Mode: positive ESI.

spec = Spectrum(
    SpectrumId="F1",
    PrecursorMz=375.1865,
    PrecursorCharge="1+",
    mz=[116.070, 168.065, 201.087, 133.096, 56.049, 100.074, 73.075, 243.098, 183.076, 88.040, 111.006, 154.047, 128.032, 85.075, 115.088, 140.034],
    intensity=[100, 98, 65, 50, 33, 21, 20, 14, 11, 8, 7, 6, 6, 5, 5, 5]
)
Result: Ion C15H27N4O7+, likely [M+H]+ of C15H26N4O7; structure open. RT = 7.7 min.
Possible structures for C15H26N4O7 [M+H]+ (probability): 0.22 CC(=O)N(O)CCCNC(=O)CC(=O)CC(=O)NCCCN(O)C(C)=O (in silico) | 0.78 something else
Peak formulas, by exact mass: 56.049 C3H6N+ | 73.075 C3H9N2+ | 85.075 C4H9N2+ | 100.074 C5H10NO+ | 111.006 C5H3O3+ | 116.070 C5H10NO2+ | 133.096 C5H13N2O2+ | 140.034 C6H6NO3+ | 168.065 C8H10NO3+ | 183.076 C8H11N2O3+ loss of C7H16N2O4 | 201.087 C8H13N2O4+ loss of C7H14N2O3 | 243.098 C13H13N3O2+•

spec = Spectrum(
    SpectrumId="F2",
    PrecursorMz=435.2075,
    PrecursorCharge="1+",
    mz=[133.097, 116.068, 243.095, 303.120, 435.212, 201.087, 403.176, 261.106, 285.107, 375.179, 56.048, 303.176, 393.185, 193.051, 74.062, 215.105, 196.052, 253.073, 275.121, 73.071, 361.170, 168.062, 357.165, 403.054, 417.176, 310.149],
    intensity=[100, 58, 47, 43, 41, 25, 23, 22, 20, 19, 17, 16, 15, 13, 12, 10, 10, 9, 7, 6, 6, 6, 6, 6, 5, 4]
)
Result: Ion C17H31N4O9+, likely [M+H]+ of C17H30N4O9; structure open. Class: Fatty Acyls. RT = 8.1 min.
Possible structures for C17H30N4O9 [M+H]+ (probability): 0.25 Fradiamine A, CC(=O)N(O)CCCCNC(=O)C(O)(CC(=O)O)CC(=O)NCCCN(O)C(C)=O | 0.08 CC(=O)N(O)CCCCNC(=O)CC(O)(CC(=O)NCCCN(O)C(C)=O)C(=O)O (in silico) | 0.03 COC(=O)C(O)(CC(=O)NCCCN(O)C(C)=O)CC(=O)NCCCN(O)C(C)=O (in silico) | 0.64 something else
Peak formulas, by exact mass: 133.097 C5H13N2O2+ | 196.052 C13H8O2+• | 215.105 C14H15O2+ | 261.106 C10H17N2O6+ loss of C7H14N2O3 | 275.121 C11H19N2O6+ loss of C6H12N2O3 | 285.107 C12H17N2O6+ loss of C5H14N2O3 | 303.120 C15H17N3O4+• | 310.149 C12H24NO8+ loss of C5H7N3O | 357.165 C16H25N2O7+ loss of CH6N2O2 | 361.170 C14H25N4O7+ loss of C3H6O2 | 393.185 C16H29N2O9+ loss of CH2N2

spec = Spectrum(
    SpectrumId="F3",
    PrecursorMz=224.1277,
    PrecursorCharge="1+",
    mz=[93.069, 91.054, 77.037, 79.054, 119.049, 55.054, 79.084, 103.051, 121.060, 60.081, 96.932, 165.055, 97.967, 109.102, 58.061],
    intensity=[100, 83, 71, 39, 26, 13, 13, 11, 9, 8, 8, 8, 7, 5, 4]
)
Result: The ion is C12H18NO3+. RT = 8.5 min.
Peak formulas, by exact mass: 55.054 C4H7+ loss of C8H11NO3 | 60.081 C3H10N+ loss of C9H8O3 | 79.054 C6H7+ loss of C6H11NO3 | 91.054 C7H7+ loss of C5H11NO3 | 93.069 C7H9+ loss of C5H9NO3 | 119.049 C8H7O+ loss of C4H11NO2 | 165.055 C9H9O3+ loss of C3H9N

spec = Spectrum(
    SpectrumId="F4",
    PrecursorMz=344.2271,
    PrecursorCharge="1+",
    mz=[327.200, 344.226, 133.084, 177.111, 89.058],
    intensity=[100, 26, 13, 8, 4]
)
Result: [M+NH4]+ of C14H30O8: heptaethylene glycol, OCCOCCOCCOCCOCCOCCOCCO. Class: Organooxygen compounds. RT = 8.7 min.
Possible structures for C14H30O8 [M+NH4]+ (probability): 0.95 heptaethylene glycol, OCCOCCOCCOCCOCCOCCOCCO | 0.05 something else
Peak formulas, by exact mass: 177.111 C8H17O4+ (piece *CCOCCOCCOCCO) | 327.200 C14H31O8+ loss of NH3 | 344.226 precursor

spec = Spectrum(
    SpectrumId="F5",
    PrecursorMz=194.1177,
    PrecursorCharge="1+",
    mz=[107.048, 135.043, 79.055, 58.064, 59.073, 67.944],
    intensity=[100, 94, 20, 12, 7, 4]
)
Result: The ion is C11H16NO2+. RT = 9.0 min.
Possible structures for C11H16NO2 [M]+ (probability): 0.13 (4-carboxyphenyl)methyl-trimethylazanium, C[N+](C)(C)Cc1ccc(C(=O)O)cc1 | 0.05 C[N+](C)(C)CC(=O)c1ccc(O)cc1 (in silico) | 0.82 something else
Peak formulas, by exact mass: 58.064 C3H8N+ loss of C8H8O2 | 107.048 C7H7O+ loss of C4H9NO | 135.043 C8H7O2+ loss of C3H9N

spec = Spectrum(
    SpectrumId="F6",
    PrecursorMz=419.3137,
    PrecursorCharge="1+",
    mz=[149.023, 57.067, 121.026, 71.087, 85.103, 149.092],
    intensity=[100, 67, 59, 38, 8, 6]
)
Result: [M+H]+ of Diisononyl phthalate (C26H42O4); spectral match. CC(C)CCCCCCOC(=O)c1ccccc1C(=O)OCCCCCCC(C)C A positional isomer or stereoisomer could give the same spectrum. Class: Benzenoids > Benzene and substituted derivatives. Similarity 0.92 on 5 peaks. RT = 12.3 min.
Peak formulas, by exact mass: 149.023 C8H5O3+

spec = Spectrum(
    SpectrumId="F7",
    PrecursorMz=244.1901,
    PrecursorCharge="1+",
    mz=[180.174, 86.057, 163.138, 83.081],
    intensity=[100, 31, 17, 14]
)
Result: The ion is C13H26NO3+. RT = 21.6 min.
Peak formulas, by exact mass: 180.174 C12H22N+ loss of CH2O2 + H2O

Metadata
Acquired on: 6530A Q-TOF LC/MS
Preparation in this study: Standards analysed by LC-MS/MS on an Agilent 6530A Q-TOF with collision energies of 10, 20 and 30 eV.
Run type: standard
Data set: Schizokinen and its analogues - MS2 - molecular networking
Tags: Schizokinen derivatives MS2
